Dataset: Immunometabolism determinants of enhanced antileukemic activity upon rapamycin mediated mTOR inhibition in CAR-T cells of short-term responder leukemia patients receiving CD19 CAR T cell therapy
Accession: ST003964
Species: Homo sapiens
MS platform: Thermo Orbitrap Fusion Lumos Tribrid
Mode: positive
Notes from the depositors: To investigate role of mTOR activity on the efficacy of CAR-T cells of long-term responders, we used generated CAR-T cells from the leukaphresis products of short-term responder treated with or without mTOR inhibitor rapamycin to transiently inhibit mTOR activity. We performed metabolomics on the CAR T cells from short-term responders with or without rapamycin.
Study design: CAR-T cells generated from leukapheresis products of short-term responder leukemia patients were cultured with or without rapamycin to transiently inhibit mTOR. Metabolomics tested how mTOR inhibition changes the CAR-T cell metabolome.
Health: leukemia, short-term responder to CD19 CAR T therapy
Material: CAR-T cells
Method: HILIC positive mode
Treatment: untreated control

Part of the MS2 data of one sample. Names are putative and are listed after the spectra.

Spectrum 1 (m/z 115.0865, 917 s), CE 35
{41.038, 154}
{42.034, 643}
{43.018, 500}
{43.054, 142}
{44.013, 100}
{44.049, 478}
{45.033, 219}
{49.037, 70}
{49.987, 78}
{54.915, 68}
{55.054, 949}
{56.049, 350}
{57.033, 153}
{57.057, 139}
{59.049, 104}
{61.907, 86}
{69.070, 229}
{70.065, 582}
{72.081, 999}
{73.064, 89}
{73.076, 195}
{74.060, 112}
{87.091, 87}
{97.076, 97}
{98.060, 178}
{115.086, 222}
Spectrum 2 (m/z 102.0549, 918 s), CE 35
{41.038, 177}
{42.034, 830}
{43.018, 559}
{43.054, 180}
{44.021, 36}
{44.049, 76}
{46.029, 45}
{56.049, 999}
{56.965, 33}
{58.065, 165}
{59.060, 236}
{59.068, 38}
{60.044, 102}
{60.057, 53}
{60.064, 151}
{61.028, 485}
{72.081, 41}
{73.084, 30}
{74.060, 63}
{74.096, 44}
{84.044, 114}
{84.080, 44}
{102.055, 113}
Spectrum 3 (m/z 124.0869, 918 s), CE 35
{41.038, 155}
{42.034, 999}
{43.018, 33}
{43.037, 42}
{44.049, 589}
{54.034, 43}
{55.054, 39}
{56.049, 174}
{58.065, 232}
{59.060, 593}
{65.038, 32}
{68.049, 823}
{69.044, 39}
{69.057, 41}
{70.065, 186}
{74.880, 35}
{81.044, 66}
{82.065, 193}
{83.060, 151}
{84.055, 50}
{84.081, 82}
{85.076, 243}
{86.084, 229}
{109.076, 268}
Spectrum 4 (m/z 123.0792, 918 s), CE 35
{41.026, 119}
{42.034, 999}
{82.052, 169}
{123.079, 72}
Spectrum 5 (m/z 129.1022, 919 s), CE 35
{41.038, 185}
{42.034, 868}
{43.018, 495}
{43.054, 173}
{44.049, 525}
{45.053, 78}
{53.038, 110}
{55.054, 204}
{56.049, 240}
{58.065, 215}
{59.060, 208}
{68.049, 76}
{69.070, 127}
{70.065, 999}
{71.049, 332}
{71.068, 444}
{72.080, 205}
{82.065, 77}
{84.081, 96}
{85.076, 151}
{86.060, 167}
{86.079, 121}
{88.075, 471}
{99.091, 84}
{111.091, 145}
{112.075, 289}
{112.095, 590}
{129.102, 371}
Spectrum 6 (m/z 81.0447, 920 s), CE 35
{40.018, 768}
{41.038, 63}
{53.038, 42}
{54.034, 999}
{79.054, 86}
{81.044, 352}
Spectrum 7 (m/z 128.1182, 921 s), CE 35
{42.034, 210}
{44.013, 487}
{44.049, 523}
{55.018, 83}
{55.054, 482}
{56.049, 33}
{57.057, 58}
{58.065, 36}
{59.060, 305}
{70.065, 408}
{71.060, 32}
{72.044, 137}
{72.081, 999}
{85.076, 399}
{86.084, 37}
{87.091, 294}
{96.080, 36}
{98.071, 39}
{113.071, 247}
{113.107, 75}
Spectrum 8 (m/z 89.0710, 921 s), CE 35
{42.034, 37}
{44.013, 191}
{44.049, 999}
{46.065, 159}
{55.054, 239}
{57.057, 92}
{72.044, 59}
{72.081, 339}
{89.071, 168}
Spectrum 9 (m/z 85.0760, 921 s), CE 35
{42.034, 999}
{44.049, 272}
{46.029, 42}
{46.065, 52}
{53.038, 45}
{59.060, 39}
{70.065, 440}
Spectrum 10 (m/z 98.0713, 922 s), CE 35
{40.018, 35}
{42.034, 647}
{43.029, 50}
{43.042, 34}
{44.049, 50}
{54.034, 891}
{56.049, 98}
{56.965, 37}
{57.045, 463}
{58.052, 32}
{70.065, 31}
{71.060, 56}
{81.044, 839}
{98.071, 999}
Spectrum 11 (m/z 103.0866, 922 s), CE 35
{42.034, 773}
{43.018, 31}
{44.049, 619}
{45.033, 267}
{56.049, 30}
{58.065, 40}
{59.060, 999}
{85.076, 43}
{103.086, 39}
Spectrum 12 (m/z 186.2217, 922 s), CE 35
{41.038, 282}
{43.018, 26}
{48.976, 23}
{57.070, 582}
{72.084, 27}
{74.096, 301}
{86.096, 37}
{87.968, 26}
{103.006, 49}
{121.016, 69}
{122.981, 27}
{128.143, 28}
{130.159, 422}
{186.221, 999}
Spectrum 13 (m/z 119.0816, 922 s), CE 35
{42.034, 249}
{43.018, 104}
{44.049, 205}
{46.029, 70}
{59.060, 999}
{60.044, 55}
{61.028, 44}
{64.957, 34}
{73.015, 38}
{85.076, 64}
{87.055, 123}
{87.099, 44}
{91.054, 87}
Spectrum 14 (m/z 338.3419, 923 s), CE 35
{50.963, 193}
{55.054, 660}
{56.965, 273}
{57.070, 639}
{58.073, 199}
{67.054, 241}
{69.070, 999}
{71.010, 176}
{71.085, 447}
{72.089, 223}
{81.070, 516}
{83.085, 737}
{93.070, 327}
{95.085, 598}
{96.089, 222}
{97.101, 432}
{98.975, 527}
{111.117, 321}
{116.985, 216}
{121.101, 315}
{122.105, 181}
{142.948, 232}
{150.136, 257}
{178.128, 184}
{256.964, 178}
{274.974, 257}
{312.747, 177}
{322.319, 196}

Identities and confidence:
1 (115.0865): Likely formula C5H10N2O ([M+H]+, ion C5H11N2O+). Estimated probability 0.93.
Peak assignments: m/z 41.038 C3H5+; m/z 42.034 C2H4N+; m/z 43.018 C2H3O+; m/z 43.054 C3H7+; m/z 44.013 CH2NO+; m/z 44.049 C2H6N+; m/z 45.033 C2H5O+; m/z 55.054 C4H7+; m/z 56.049 C3H6N+; m/z 57.033 C3H5O+; m/z 59.049 C3H7O+; m/z 70.065 C4H8N+; m/z 72.081 C4H10N+; m/z 73.064 C4H9O+; m/z 73.076 C3H9N2+; m/z 74.060 C3H8NO+; m/z 87.091 C4H11N2+; m/z 97.076 C5H9N2+; m/z 98.060 C5H8NO+; m/z 115.086 precursor
2 (102.0549): Composition C4H8NO2+; not identified further. Estimated probability 1.00.
Peak assignments: m/z 41.038 C3H5+; m/z 42.034 C2H4N+; m/z 43.018 C2H3O+; m/z 43.054 C3H7+; m/z 44.049 C2H6N+; m/z 46.029 CH4NO+; m/z 56.049 C3H6N+; m/z 58.065 C3H8N+; m/z 60.044 C2H6NO+; m/z 61.028 C2H5O2+; m/z 74.060 C3H8NO+; m/z 84.044 C4H6NO+; m/z 102.055 precursor
3 (124.0869): Composition C6H10N3+; not identified further.
Peak assignments: m/z 41.038 C3H5+; m/z 42.034 C2H4N+; m/z 44.049 C2H6N+; m/z 54.034 C3H4N+; m/z 56.049 C3H6N+; m/z 58.065 C3H8N+; m/z 59.060 C2H7N2+; m/z 68.049 C4H6N+; m/z 70.065 C4H8N+; m/z 81.044 C4H5N2+; m/z 82.065 C5H8N+; m/z 83.060 C4H7N2+; m/z 84.055 C3H6N3+; m/z 84.081 C5H10N+; m/z 85.076 C4H9N2+
4 (123.0792): No confident match or formula.
5 (129.1022): Composition C6H13N2O+; not identified further. Estimated probability 0.99.
Peak assignments: m/z 41.038 C3H5+; m/z 42.034 C2H4N+; m/z 43.018 C2H3O+; m/z 43.054 C3H7+; m/z 44.049 C2H6N+; m/z 53.038 C4H5+; m/z 55.054 C4H7+; m/z 56.049 C3H6N+; m/z 58.065 C3H8N+; m/z 59.060 C2H7N2+; m/z 68.049 C4H6N+; m/z 69.070 C5H9+; m/z 70.065 C4H8N+; m/z 71.049 C4H7O+; m/z 72.080 C4H10N+; m/z 82.065 C5H8N+; m/z 84.081 C5H10N+; m/z 85.076 C4H9N2+; m/z 86.060 C4H8NO+; m/z 88.075 C4H10NO+; m/z 99.091 C5H11N2+; m/z 111.091 C6H11N2+; m/z 112.075 C6H10NO+; m/z 129.102 precursor
6 (81.0447): Composition C4H5N2+; not identified further. Estimated probability 1.00.
Peak assignments: m/z 40.018 C2H2N+; m/z 41.038 C3H5+; m/z 54.034 C3H4N+; m/z 81.044 precursor
7 (128.1182): Composition C6H14N3+; not identified further.
Peak assignments: m/z 42.034 C2H4N+; m/z 44.049 C2H6N+; m/z 55.054 C4H7+; m/z 59.060 C2H7N2+; m/z 70.065 C4H8N+; m/z 72.081 C4H10N+; m/z 85.076 C4H9N2+; m/z 87.091 C4H11N2+
Structure candidates for C6H13N3 [M+H]+, most likely first: 5-methyl-3-propan-2-yl-2,3-dihydro-1H-1,2,4-triazole, CC1=NC(C(C)C)NN1: 16%; CC1=NC(C)C(C)NN1 (in silico): 9%; none of these: 75%
8 (89.0710): Likely formula C3H8N2O ([M+H]+, ion C3H9N2O+). Estimated probability 0.99.
Peak assignments: m/z 44.013 CH2NO+; m/z 44.049 C2H6N+; m/z 46.065 C2H8N+; m/z 72.044 C3H6NO+; m/z 89.071 precursor
9 (85.0760): Composition C4H9N2+; not identified further.
Peak assignments: m/z 42.034 C2H4N+; m/z 44.049 C2H6N+; m/z 46.065 C2H8N+
10 (98.0713): Level 3: related to the [M+H]+ ion of 3-Methyl-5-pyrazolone, CC1CC(=O)N=N1, with +HN -O (-0.9840 Da). Ion C4H8N3+, neutral C4H7N3. The scaffold is a hypothesis.
Peak assignments: m/z 42.034 C2H4N+; m/z 44.049 C2H6N+; m/z 54.034 C3H4N+; m/z 56.049 C3H6N+; m/z 57.045 C2H5N2+; m/z 71.060 C3H7N2+; m/z 81.044 C4H5N2+; m/z 98.071 precursor
11 (103.0866): Likely formula C4H10N2O ([M+H]+, ion C4H11N2O+). Likely class: Organonitrogen compounds. Estimated probability 0.99.
Peak assignments: m/z 42.034 C2H4N+; m/z 44.049 C2H6N+; m/z 45.033 C2H5O+; m/z 58.065 C3H8N+; m/z 59.060 C2H7N2+; m/z 85.076 C4H9N2+; m/z 103.086 precursor
Structure candidates for C4H10N2O [M+H]+, most likely first: N'-(2-hydroxyethyl)ethanimidamide, CC(N)=NCCO: 21%; 2-(2-aminoethylideneamino)ethanol, NCC=NCCO: 4%; none of these: 75%
12 (186.2217): Composition C12H28N+; not identified further. Likely class: Organonitrogen compounds.
Peak assignments: m/z 41.038 C3H5+; m/z 57.070 C4H9+; m/z 74.096 C4H12N+; m/z 86.096 C5H12N+; m/z 128.143 C8H18N+; m/z 130.159 C8H20N+; m/z 186.221 precursor
13 (119.0816): Composition C4H11N2O2+; not identified further. Estimated probability 1.00.
Peak assignments: m/z 42.034 C2H4N+; m/z 43.018 C2H3O+; m/z 44.049 C2H6N+; m/z 46.029 CH4NO+; m/z 59.060 C2H7N2+; m/z 60.044 C2H6NO+; m/z 61.028 C2H5O2+; m/z 87.055 C3H7N2O+
14 (338.3419): Composition C22H44NO+; not identified further.
Peak assignments: m/z 55.054 C4H7+; m/z 57.070 C4H9+; m/z 67.054 C5H7+; m/z 69.070 C5H9+; m/z 71.085 C5H11+; m/z 81.070 C6H9+; m/z 83.085 C6H11+; m/z 93.070 C7H9+; m/z 95.085 C7H11+; m/z 97.101 C7H13+; m/z 111.117 C8H15+; m/z 121.101 C9H13+
